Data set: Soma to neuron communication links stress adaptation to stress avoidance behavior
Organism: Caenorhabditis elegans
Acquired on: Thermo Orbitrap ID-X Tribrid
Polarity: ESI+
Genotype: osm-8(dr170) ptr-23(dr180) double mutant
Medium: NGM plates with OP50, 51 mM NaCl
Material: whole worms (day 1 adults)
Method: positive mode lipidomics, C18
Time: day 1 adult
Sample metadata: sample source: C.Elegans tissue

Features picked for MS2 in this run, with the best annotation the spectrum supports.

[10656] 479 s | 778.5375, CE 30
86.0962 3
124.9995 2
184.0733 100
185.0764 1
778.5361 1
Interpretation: Likely formula C44H76NO8P ([M+H]+, ion C44H77NO8P+). Class: Glycerophospholipids. Confidence 0.97.

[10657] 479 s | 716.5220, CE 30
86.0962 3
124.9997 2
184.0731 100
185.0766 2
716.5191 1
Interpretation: Likely formula C39H74NO8P ([M+H]+, ion C39H75NO8P+). Class: Glycerophospholipids. Confidence 0.97.

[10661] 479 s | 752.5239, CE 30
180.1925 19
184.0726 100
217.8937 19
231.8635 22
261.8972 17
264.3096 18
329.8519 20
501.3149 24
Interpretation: Lipid: PC 34:5 (C42H74NO8P, [M+H]+). Sum composition; the individual chains are not resolved.

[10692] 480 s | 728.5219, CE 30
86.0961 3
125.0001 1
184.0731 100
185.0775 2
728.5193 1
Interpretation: [M+H]+ of PC 32:3, C40H74NO8P. Confidence 0.97.

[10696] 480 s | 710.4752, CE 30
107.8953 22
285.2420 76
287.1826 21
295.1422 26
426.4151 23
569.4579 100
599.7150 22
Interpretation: [M+H]+ of PE 34:5, C39H68NO8P (rule-based lipid annotation).

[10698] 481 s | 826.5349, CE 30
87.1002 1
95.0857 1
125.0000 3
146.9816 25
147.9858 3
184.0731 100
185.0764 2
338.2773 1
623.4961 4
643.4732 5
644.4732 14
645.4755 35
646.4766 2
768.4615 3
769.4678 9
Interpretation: Composition C46H78NNaO8P+; not identified further. Class: Glycerophospholipids. Confidence 0.95.

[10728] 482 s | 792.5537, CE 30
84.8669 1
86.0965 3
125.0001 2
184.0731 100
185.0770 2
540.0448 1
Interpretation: Composition C45H79NO8P+; not identified further. Class: Glycerophospholipids. Confidence 0.99.

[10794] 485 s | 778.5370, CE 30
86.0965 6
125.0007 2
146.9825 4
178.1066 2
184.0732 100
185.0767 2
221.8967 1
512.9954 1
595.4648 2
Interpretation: Assigned ions: 184.0732 C5H15NO4P+, 86.0965 C5H12N+. Likely formula C44H76NO8P ([M+H]+, ion C44H77NO8P+). Class: Glycerophospholipids. Confidence 0.97.

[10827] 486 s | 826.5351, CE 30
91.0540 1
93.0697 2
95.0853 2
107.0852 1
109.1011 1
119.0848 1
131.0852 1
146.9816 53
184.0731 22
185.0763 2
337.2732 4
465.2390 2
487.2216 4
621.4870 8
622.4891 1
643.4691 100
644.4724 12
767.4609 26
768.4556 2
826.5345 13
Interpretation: Peaks explained: 767.4609 C43H69NaO8P+, 621.4870 C41H65O4+, 146.9816 C2H5NaO4P+. Likely formula C46H78NO8P ([M+Na]+, ion C46H78NNaO8P+). Class: Glycerophospholipids. Confidence 0.99.

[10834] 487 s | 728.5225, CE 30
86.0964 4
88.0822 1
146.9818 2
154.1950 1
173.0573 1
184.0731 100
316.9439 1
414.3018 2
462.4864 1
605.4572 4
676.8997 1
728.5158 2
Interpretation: [M+H]+ of PC 32:3, C40H74NO8P. Confidence 0.96.

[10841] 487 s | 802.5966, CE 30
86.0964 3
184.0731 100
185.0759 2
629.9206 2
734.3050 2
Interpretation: [M+H]+ of PC 36:2;O, C44H84NO9P. Confidence 0.92.

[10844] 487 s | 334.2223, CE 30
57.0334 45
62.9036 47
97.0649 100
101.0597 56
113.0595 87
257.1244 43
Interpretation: Main product ions: 113.0595 C6H9O2+, 101.0597 C5H9O2+, 97.0649 C6H9O+. Composition C16H32NO6+; not identified further. Confidence 0.95.

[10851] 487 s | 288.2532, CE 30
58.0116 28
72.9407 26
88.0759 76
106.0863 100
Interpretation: Likely formula C16H33NO3 ([M+H]+, ion C16H34NO3+). Confidence 0.93.
Ranked candidates for C16H33NO3 [M+H]+: Lauryl diethanolamide, CCCCCCCCCCCC(=O)N(CCO)CCO (32%); not listed (68%)

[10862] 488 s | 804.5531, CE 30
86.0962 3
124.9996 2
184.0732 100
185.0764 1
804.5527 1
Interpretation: [M+H]+ of PC 38:7, C46H78NO8P. Confidence 1.00.

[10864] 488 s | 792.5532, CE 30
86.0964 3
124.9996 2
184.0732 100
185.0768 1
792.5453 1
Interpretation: Tentative composition C45H79NO8P+.

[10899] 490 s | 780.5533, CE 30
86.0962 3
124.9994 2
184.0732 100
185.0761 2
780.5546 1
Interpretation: Likely formula C44H78NO8P ([M+H]+, ion C44H79NO8P+). Class: Glycerophospholipids. Confidence 1.00.

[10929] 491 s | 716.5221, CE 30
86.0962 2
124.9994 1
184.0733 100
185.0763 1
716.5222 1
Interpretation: Likely formula C39H74NO8P ([M+H]+, ion C39H75NO8P+). Class: Glycerophospholipids. Confidence 0.97.

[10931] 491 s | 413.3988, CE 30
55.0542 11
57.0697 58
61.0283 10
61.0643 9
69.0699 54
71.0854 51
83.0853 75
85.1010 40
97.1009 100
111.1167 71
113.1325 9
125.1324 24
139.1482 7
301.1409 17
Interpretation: Peaks explained: 111.1167 C8H15+, 97.1009 C7H13+, 83.0853 C6H11+, 57.0697 C4H9+. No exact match. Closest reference: MG 22:0 ([M+H-H2O]+ 397.3676), shifted by +16.0313 (+CH4). Ion formula C26H53O3+. Treat the relationship as a lead only.
